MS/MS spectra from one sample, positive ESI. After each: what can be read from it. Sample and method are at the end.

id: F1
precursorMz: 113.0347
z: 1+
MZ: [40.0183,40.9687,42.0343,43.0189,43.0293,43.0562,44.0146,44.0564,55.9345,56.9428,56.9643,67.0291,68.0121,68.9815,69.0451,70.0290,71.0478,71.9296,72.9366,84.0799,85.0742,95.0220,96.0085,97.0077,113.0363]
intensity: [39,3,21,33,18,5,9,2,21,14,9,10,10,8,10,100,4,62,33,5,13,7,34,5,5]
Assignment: C4H5N2O2+; most likely C4H4N2O2 as [M+H]+. No structure assigned.
Annotated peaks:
- 40.0183: C2H2N+ loss of C2H3NO2
- 42.0343: C2H4N+ loss of C2HNO2
- 67.0291: C3H3N2+ loss of CH2O2
- 68.0121: C3H2NO+ loss of CH3NO
- 69.0451: C3H5N2+ loss of CO2
- 70.0290: C3H4NO+ loss of HNCO
- 96.0085: C4H2NO2+ loss of NH3

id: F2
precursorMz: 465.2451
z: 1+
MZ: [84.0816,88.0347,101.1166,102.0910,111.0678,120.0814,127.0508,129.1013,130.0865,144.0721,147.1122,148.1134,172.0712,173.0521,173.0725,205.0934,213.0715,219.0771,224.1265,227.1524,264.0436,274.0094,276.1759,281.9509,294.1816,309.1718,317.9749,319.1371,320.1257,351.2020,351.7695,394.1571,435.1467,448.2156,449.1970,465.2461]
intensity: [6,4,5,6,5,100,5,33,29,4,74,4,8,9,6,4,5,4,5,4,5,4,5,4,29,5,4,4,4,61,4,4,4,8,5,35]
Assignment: C21H33N6O6+; most likely C21H32N6O6 as [M+H]+. No structure assigned. Likely class: Polypeptides.
Possible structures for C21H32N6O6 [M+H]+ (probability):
- NCCCCC(NC(=O)C(Cc1ccccc1)NC(=O)CNC(=O)C(N)CC(N)=O)C(=O)O (in silico), p=21%
- other, p=79%
Annotated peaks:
- 84.0816: C5H10N+
- 102.0910: C5H12NO+
- 120.0814: C8H10N+
- 127.0508: C5H7N2O2+
- 129.1013: C6H13N2O+
- 130.0865: C6H12NO2+
- 147.1122: C6H15N2O2+
- 172.0712: C6H10N3O3+
- 205.0934: C6H13N4O4+
- 219.0771: C11H11N2O3+
- 294.1816: C15H24N3O3+
- 351.2020: C17H27N4O4+
- 465.2461: precursor

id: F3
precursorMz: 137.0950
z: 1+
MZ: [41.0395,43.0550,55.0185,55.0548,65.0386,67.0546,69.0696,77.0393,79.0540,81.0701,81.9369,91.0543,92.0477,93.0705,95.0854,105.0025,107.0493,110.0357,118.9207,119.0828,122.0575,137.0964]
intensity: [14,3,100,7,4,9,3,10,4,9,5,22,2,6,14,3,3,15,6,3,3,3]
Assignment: Composition C9H13O+; not identified further.
Possible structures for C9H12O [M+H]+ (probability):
- C#CCCCCC(=O)C=C (in silico), p=11%
- 6-methylideneocta-1,7-dien-3-one, C=CC(=C)CCC(=O)C=C, p=4%
- other, p=85%
Annotated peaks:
- 41.0395: C3H5+ loss of C6H8O
- 55.0185: C3H3O+ loss of C6H10
- 55.0548: C4H7+ loss of C5H6O
- 67.0546: C5H7+ loss of C4H6O
- 77.0393: C6H5+ loss of C3H8O
- 79.0540: C6H7+ loss of C3H6O
- 81.0701: C6H9+ loss of C3H4O
- 91.0543: C7H7+ loss of C2H6O
- 93.0705: C7H9+ loss of C2H4O
- 95.0854: C7H11+ loss of C2H2O
- 137.0964: precursor

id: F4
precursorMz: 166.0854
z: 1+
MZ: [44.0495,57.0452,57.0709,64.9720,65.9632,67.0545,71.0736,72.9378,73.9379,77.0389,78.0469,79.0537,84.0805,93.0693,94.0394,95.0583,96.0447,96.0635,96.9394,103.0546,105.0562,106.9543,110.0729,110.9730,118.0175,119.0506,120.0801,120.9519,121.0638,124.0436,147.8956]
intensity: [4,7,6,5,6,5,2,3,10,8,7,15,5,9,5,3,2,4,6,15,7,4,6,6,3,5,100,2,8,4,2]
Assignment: C9H12NO2+; most likely C9H11NO2 as [M+H]+. No structure assigned.
Annotated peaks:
- 44.0495: C2H6N+
- 67.0545: C5H7+ loss of C4H5NO2
- 77.0389: C6H5+ loss of C3H7NO2
- 79.0537: C6H7+ loss of C3H5NO2
- 84.0805: C5H10N+ loss of C4H2O2
- 93.0693: C7H9+ loss of C2H3NO2
- 103.0546: C8H7+ loss of CH5NO2
- 120.0801: C8H10N+ loss of CH2O2
- 121.0638: C8H9O+ loss of CH3NO

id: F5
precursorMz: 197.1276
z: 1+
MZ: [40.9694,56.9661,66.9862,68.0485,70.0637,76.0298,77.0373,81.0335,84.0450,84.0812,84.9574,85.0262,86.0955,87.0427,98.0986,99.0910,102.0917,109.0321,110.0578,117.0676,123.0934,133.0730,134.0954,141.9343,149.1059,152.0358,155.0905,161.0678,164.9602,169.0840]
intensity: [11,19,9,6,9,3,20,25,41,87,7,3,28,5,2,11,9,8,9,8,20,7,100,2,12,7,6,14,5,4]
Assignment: Composition C10H17N2O2+; not identified further.
Possible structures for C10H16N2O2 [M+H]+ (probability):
- Fasoracetam, O=C1CCC(C(=O)N2CCCCC2)N1, p=6%
- Amyclenomycin, NC1C=CC(CCC(N)C(=O)O)C=C1, p=5%
- other, p=89%
Annotated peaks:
- 68.0485: C4H6N+
- 81.0335: C5H5O+
- 84.0450: C4H6NO+
- 84.0812: C5H10N+
- 86.0955: C5H12N+
- 99.0910: C5H11N2+ loss of C5H6O2
- 102.0917: C5H12NO+ loss of C5H5NO
- 134.0954: C9H12N+ loss of CH5NO2

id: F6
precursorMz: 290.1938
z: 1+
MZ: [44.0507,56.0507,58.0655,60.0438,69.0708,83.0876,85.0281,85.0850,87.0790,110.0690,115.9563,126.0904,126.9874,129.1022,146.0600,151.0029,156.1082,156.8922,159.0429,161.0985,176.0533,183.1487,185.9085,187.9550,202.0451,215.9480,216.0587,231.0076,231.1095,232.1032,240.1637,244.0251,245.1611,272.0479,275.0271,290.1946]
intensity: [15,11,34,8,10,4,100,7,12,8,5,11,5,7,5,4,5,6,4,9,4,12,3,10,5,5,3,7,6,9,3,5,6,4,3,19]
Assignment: Level 3: CAR 7:0;O | C14H27NO5 | [M+H]+.
Annotated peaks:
- 58.0655: C3H8N+
- 60.0438: C2H6NO+
- 69.0708: C5H9+
- 85.0281: C4H5O2+
- 126.0904: C7H12NO+
- 146.0600: C9H8NO+
- 290.1946: precursor

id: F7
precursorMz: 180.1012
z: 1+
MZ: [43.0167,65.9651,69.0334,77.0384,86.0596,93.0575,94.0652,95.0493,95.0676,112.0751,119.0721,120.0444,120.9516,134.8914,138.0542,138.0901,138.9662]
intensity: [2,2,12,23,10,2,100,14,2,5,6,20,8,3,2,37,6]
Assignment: C10H14NO2+; most likely C10H13NO2 as [M+H]+. No structure assigned.
Possible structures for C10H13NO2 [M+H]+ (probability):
- 4-(propan-2-ylamino)benzoic acid, CC(C)Nc1ccc(C(=O)O)cc1, p=14%
- 4-(propylamino)benzoic acid, CCCNc1ccc(C(=O)O)cc1, p=3%
- other, p=83%
Annotated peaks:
- 69.0334: C4H5O+
- 77.0384: C6H5+
- 86.0596: C4H8NO+ loss of C6H6O
- 94.0652: C6H8N+ loss of C4H6O2
- 95.0493: C6H7O+ loss of C4H7NO
- 112.0751: C6H10NO+ loss of C4H4O
- 120.0444: C7H6NO+ loss of C3H8O

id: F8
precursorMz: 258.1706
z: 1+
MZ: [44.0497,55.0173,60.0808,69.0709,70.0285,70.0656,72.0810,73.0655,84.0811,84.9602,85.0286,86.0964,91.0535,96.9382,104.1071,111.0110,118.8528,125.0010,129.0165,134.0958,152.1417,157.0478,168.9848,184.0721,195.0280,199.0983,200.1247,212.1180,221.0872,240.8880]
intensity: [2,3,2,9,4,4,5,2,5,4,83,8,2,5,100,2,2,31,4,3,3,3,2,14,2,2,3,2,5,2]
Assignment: Composition C13H24NO4+; not identified further. Likely class: Fatty Acyls.
Annotated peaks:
- 70.0285: C3H4NO+
- 72.0810: C4H10N+
- 84.0811: C5H10N+
- 85.0286: C4H5O2+
- 86.0964: C5H12N+
- 104.1071: C5H14NO+
- 184.0721: C9H12O4+•

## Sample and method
Organism: Homo sapiens
Acquired on: 6545 Q-TOF LC/MS
Study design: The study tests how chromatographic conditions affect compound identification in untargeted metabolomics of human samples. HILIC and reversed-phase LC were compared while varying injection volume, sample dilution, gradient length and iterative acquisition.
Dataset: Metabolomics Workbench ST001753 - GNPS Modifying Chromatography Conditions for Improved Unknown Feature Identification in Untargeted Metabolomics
